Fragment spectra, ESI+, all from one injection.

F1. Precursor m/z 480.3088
strong (>30%): 339.2888 [C21H39O3+ (loss of C2H8NO4P)] 340.2899
medium (5-30%): 109.0974 97.1031 163.1508 337.2668 303.0055 203.1750 266.2517 92.0617
Annotation: Ion formula C23H47NO7P+; adduct and structure open. Likely class: Glycerophospholipids. Confidence 0.91. tR 6.7 min.

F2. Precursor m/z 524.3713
strong (>30%): 184.0729 [C5H15NO4P+]
medium (5-30%): 371.2086 86.0983 466.2511 243.2827 258.1150 111.0432 [C6H7O2+] 511.2448 242.2947 90.0643
Annotation: Ion formula C26H55NO7P+; adduct and structure open. Likely class: Glycerophospholipids. Confidence 0.96. tR 7.4 min.

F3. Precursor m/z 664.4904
strong (>30%): 264.2686 [C18H34N+] 523.4671 265.2712
medium (5-30%): 551.3195 607.3962 123.1165 [C9H15+] 646.6391 495.2658 524.4765 630.6245
Annotation: phosphatidylethanolamine; PE 30:0; C35H70NO8P; [M+H]+. Sum composition; the individual chains are not resolved. tR 10.4 min.

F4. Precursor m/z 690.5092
strong (>30%): 549.4828 237.2183 550.4851 538.5901
medium (5-30%): 109.0994 99.1212 687.6050 264.2700 [C18H34N+] 85.0996 371.1891
Annotation: Level 3: PE 32:1 | C37H72NO8P | [M+H]+. tR 10.8 min.

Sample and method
Species named by the depositors: Homo sapiens
MS platform: maXis
Preparation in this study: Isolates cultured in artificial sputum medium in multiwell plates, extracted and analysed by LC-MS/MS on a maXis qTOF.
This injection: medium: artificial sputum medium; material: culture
Title: CF Strains ASM Media
